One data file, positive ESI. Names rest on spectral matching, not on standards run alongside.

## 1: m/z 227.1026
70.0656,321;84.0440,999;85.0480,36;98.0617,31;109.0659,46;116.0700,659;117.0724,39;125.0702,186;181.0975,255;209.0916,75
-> Neutral formula C10H14N2O4 ([M+H]+); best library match PyroGlu-Pro, SMILES O=C1CCC(C(=O)N2CCCC2C(=O)O)N1. Stereochemistry is not determined. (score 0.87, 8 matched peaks). RT = 0.5 min.
Peaks:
  70.0656 = C4H8N+ pyrrolinium (proline/pyrrolidine immonium)
  84.0440 = C4H6NO+
  116.0700 = C5H10NO2+
  125.0702 = C6H9N2O+
  181.0975 = C9H13N2O2+ (CH2O2 lost)

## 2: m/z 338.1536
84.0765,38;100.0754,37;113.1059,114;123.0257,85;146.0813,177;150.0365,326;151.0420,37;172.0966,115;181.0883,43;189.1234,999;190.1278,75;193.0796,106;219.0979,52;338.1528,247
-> Likely formula C16H23N3O3S ([M+H]+, ion C16H24N3O3S+). RT = 0.5 min.
Peaks:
  146.0813 = C6H12NO3+
  150.0365 = C8H8NS+
  172.0966 = C8H14NO3+
  189.1234 = C8H17N2O3+
  193.0796 = C10H13N2S+

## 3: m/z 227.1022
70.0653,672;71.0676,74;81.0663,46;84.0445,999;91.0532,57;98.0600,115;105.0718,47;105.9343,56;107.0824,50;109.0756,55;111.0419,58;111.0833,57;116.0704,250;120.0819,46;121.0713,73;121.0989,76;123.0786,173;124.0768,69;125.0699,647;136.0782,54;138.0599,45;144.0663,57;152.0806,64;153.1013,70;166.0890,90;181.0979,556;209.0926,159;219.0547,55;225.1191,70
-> Likely formula C10H14N2O4 ([M+H]+, ion C10H15N2O4+). Likely class: Carboxylic acids and derivatives. RT = 0.5 min.
Peaks:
  70.0653 = C4H8N+
  84.0445 = C4H6NO+
  91.0532 = C7H7+
  98.0600 = C5H8NO+
  109.0756 = C6H9N2+
  116.0704 = C5H10NO2+
  125.0699 = C6H9N2O+
  153.1013 = C8H13N2O+ (C2H2O3 lost)
Ranked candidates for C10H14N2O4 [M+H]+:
  Cyclo(Pro-Glu), O=C(O)CCC1NC(=O)C2CCCN2C1=O, p=53%
  CC(C(=O)O)N1CC(=O)N2CCCC2C1=O, p=4%
  none of these, p=43%

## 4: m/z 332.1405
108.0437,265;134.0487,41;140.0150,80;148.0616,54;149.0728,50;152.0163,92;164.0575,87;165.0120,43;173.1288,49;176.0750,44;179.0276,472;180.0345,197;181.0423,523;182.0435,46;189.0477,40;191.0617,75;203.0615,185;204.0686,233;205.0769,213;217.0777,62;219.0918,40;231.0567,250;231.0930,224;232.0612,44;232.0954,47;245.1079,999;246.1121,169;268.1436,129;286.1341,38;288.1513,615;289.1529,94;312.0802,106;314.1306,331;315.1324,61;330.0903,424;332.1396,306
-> Likely formula C17H18FN3O3 ([M+H]+, ion C17H19FN3O3+). Likely class: Quinolines and derivatives. RT = 3.6 min.
Peaks:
  108.0437 = C6H6NO+
  149.0728 = C5H10FN2O2+
  191.0617 = C10H8FN2O+
  203.0615 = C11H8FN2O+
  205.0769 = C11H10FN2O+
  217.0777 = C12H10FN2O+
  231.0567 = C12H8FN2O2+
  231.0930 = C13H12FN2O+
  268.1436 = C16H18N3O+ (CHFO2 lost)
  288.1513 = C16H19FN3O+ (CO2 lost)
  314.1306 = C17H17FN3O2+ (H2O lost)
  332.1396 = precursor

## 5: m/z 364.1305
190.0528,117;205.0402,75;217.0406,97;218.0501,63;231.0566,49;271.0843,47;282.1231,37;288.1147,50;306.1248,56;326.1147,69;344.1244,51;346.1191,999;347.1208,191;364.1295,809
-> Likely formula C17H18FN3O5 ([M+H]+, ion C17H19FN3O5+). Likely class: Quinolines and derivatives. RT = 3.4 min.
Peaks:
  205.0402 = C10H6FN2O2+
  217.0406 = C11H6FN2O2+
  231.0566 = C12H8FN2O2+
  288.1147 = C15H15FN3O2+ (C2H4O3 lost)
  306.1248 = C15H17FN3O3+ (C2H2O2 lost)
  326.1147 = C14H17FN3O5+ (C3H2 lost)
  344.1244 = C17H18N3O5+ (HF lost)
  346.1191 = C17H17FN3O4+ (H2O lost)
  364.1295 = precursor

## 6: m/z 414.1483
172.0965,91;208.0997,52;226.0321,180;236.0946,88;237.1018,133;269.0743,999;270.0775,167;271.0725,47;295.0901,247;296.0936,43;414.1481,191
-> Likely formula C21H23N3O4S ([M+H]+, ion C21H24N3O4S+). RT = 3.2 min.
Peaks:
  172.0965 = C8H14NO3+
  226.0321 = C13H8NOS+
  236.0946 = C9H18NO4S+
  237.1018 = C15H13N2O+
  269.0743 = C15H13N2OS+
  295.0901 = C17H15N2OS+
  414.1481 = precursor
Ranked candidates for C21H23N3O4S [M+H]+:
  O=C(O)COCCN1CCN(C2=Nc3ccc(O)cc3Sc3ccccc32)CC1 (in silico), p=17%
  none of these, p=83%

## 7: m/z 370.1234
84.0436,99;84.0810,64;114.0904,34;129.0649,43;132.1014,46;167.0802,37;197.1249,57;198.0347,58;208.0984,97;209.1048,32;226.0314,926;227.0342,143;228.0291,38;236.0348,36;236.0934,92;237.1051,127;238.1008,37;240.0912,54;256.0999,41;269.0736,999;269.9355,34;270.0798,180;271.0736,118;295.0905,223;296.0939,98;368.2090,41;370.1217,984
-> Likely formula C19H19N3O3S ([M+H]+, ion C19H20N3O3S+). Likely class: Benzothiazepines. RT = 2.9 min.
Peaks:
  84.0436 = C4H6NO+
  84.0810 = C5H10N+
  129.0649 = C5H9N2O2+
  226.0314 = C13H8NOS+
  269.0736 = C15H13N2OS+
  295.0905 = C17H15N2OS+ (C2H5NO2 lost)
  370.1217 = precursor
Ranked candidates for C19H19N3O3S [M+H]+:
  O=C(O)CN1CCN(C2=Nc3ccc(O)cc3Sc3ccccc32)CC1 (in silico), p=20%
  none of these, p=80%

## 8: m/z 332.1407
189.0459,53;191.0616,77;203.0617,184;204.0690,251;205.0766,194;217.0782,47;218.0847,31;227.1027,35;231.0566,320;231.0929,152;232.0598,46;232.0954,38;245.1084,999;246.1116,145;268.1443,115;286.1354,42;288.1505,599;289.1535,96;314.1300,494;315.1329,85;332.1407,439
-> The ion is C17H19FN3O3+. Likely class: Quinolines and derivatives. RT = 3.5 min.
Peaks:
  189.0459 = C10H6FN2O+
  191.0616 = C10H8FN2O+
  203.0617 = C11H8FN2O+
  204.0690 = C11H9FN2O+•
  231.0566 = C12H8FN2O2+
  231.0929 = C13H12FN2O+
  245.1084 = C14H14FN2O+ (C3H5NO2 lost)
  286.1354 = C16H17FN3O+ (CH2O2 lost)
  288.1505 = C16H19FN3O+ (CO2 lost)
  314.1300 = C17H17FN3O2+ (H2O lost)
  332.1407 = precursor

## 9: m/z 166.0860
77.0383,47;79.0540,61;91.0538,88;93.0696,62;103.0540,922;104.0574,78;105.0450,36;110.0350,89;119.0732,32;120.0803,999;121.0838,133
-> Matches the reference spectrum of Phenylalanine. Formula C9H11NO2, ion [M+H]+, structure NC(Cc1ccccc1)C(=O)O. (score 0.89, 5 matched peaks). RT = 0.5 min.
Peaks:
  79.0540 = C6H7+ (C3H5NO2 lost)
  91.0538 = C7H7+ benzyl/tropylium
  93.0696 = C7H9+ (C2H3NO2 lost)
  103.0540 = C8H7+ (CH5NO2 lost)
  120.0803 = C8H10N+ phenylalanine immonium

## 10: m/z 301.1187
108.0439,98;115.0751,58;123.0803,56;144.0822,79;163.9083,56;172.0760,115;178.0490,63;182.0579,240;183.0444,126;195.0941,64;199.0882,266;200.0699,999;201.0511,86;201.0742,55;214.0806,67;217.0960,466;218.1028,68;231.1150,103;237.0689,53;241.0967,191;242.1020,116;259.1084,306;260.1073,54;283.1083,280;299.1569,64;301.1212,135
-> Likely formula C16H16N2O4 ([M+H]+, ion C16H17N2O4+). RT = 3.0 min.
Peaks:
  108.0439 = C6H6NO+
  115.0751 = C6H11O2+
  172.0760 = C11H10NO+
  178.0490 = C9H8NO3+
  182.0579 = C9H10O4+•
  183.0444 = C12H7O2+
  200.0699 = C12H10NO2+
  217.0960 = C12H13N2O2+ (C4H4O2 lost)
  241.0967 = C14H13N2O2+ (C2H4O2 lost)
  259.1084 = C14H15N2O3+ (C2H2O lost)
  283.1083 = C16H15N2O3+ (H2O lost)
  301.1212 = precursor
Ranked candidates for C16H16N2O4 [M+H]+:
  CC(=O)Nc1ccc(O)c(-c2cc(NC(C)=O)ccc2O)c1, p=50%
  CC(=O)Nc1cc(-c2ccc(O)c(NC(C)=O)c2)ccc1O, p=10%
  CC(=O)c1ccc(O)c(-c2cc(C(C)=O)c(N)c(N)c2O)c1, p=4%
  none of these, p=36%

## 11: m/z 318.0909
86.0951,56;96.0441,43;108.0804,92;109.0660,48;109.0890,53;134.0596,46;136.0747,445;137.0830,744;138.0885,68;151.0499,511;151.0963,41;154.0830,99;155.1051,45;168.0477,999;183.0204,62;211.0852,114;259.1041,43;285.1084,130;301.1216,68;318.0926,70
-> Ion C15H16N3O3S+; neutral C15H15N3O3S, RDBE 10; structure open. RT = 0.8 min.
Peaks:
  96.0441 = C5H6NO+
  108.0804 = C7H10N+
  134.0596 = C8H8NO+
  136.0747 = C8H10NO+
  137.0830 = C8H11NO+•
  151.0499 = C7H7N2O2+
  168.0477 = C8H10NOS+
  211.0852 = C13H11N2O+
  318.0926 = precursor

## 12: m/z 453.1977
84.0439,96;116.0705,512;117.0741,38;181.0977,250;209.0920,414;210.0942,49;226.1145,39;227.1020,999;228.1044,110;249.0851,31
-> The ion is C20H29N4O8+. RT = 0.6 min.
Peaks:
  84.0439 = C4H6NO+
  116.0705 = C5H10NO2+
  181.0977 = C9H13N2O2+
  227.1020 = C10H15N2O4+

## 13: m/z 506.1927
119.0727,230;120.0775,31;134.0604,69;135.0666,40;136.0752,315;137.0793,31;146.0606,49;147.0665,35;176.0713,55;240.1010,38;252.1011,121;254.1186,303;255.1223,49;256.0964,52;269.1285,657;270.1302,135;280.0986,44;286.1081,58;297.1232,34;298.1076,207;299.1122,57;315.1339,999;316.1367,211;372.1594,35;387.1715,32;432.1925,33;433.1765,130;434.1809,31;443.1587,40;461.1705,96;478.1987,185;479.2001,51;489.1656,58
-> Likely formula C27H27N3O7 ([M+H]+, ion C27H28N3O7+). Likely class: Carboxylic acids and derivatives. RT = 3.2 min.
Peaks:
  119.0727 = C8H9N+•
  134.0604 = C8H8NO+
  136.0752 = C8H10NO+
  146.0606 = C9H8NO+
  252.1011 = C16H14NO2+
  256.0964 = C15H14NO3+
  269.1285 = C16H17N2O2+
  286.1081 = C16H16NO4+
  298.1076 = C17H16NO4+
  315.1339 = C17H19N2O4+
  433.1765 = C25H25N2O5+ (C2H3NO2 lost)
  461.1705 = C26H25N2O6+ (CH3NO lost)
  489.1656 = C27H25N2O7+ (NH3 lost)
Ranked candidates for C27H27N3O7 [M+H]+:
  NC1Cc2ccc(O)c(c2)Oc2ccc(cc2)CC(C(=O)O)NC(=O)C(Cc2ccc(O)cc2)NC1=O (in silico), p=14%
  NC1Cc2ccc(cc2)Oc2cc(ccc2O)CC(C(=O)O)N=C(O)C(Cc2ccc(O)cc2)N=C1O (in silico), p=3%
  none of these, p=83%

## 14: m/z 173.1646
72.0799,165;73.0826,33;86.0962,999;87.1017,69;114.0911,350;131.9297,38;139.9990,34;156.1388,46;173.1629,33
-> Likely formula C9H20N2O ([M+H]+, ion C9H21N2O+). RT = 0.5 min.
Peaks:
  72.0799 = C4H10N+
  86.0962 = C5H12N+ (C4H9NO lost)
  114.0911 = C6H12NO+ (C3H9N lost)
  156.1388 = C9H18NO+ (NH3 lost)
  173.1629 = precursor

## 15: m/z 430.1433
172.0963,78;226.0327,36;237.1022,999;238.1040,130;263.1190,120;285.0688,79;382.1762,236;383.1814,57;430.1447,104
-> Likely formula C21H23N3O5S ([M+H]+, ion C21H24N3O5S+). RT = 3.4 min.
Peaks:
  172.0963 = C8H14NO3+
  237.1022 = C15H13N2O+
  285.0688 = C15H13N2O2S+
  382.1762 = C21H24N3O4+ (OS lost)
  430.1447 = precursor
Ranked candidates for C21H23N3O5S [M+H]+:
  O=C(O)COCCN1CCN(C2=Nc3ccc(O)cc3S(=O)c3ccccc32)CC1 (in silico), p=20%
  none of these, p=80%

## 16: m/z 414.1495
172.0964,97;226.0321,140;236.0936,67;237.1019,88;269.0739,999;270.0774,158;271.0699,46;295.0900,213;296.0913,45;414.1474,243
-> Likely formula C21H23N3O4S ([M+H]+, ion C21H24N3O4S+). Likely class: Benzothiazepines. RT = 3.1 min.
Peaks:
  172.0964 = C8H14NO3+
  226.0321 = C13H8NOS+
  237.1019 = C15H13N2O+
  269.0739 = C15H13N2OS+
  271.0699 = C14H11N2O4+
  295.0900 = C17H15N2OS+
  414.1474 = precursor
Ranked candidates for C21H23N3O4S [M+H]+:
  O=C(O)COCCN1CCN(C2=Nc3ccc(O)cc3Sc3ccccc32)CC1 (in silico), p=17%
  none of these, p=83%

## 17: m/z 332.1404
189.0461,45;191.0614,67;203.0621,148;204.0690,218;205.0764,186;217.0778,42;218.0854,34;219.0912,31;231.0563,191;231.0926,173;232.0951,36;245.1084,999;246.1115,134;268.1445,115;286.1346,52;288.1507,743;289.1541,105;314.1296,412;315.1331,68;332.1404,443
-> The ion is C17H19FN3O3+. Likely class: Quinolines and derivatives. RT = 3.4 min.
Peaks:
  189.0461 = C10H6FN2O+
  191.0614 = C10H8FN2O+
  203.0621 = C11H8FN2O+
  204.0690 = C11H9FN2O+•
  231.0563 = C12H8FN2O2+
  231.0926 = C13H12FN2O+
  245.1084 = C14H14FN2O+ (C3H5NO2 lost)
  286.1346 = C16H17FN3O+ (CH2O2 lost)
  288.1507 = C16H19FN3O+ (CO2 lost)
  314.1296 = C17H17FN3O2+ (H2O lost)
  332.1404 = precursor

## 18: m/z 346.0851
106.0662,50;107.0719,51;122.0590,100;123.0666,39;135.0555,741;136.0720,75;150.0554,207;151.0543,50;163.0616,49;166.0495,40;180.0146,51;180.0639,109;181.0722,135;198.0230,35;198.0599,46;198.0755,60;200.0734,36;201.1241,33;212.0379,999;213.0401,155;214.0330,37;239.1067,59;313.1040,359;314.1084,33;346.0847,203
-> Likely formula C16H15N3O4S ([M+H]+, ion C16H16N3O4S+). RT = 2.8 min.
Peaks:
  122.0590 = C7H8NO+
  135.0555 = C7H7N2O+
  150.0554 = C8H8NO2+
  151.0543 = C12H7+
  181.0722 = C9H11NO3+•
  198.0755 = C9H12NO4+
  212.0379 = C9H10NO3S+
  313.1040 = C16H15N3O4+•
  346.0847 = precursor
Ranked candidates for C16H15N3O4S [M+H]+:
  COc1c(C(=O)O)cnc(CSc2nc3ccc(O)cc3[nH]2)c1C (in silico), p=19%
  none of these, p=81%

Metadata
Species named by the depositors: Homo sapiens
Mass spectrometer: maXis
Study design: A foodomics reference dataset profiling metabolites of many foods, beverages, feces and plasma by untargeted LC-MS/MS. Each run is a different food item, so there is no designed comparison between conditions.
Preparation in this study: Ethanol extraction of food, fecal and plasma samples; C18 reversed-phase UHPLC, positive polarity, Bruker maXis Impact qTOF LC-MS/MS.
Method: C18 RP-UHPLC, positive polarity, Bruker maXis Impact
Extract: ethanol
Project: CIAO C18-LC-MS/MS Positive Polarity
MassIVE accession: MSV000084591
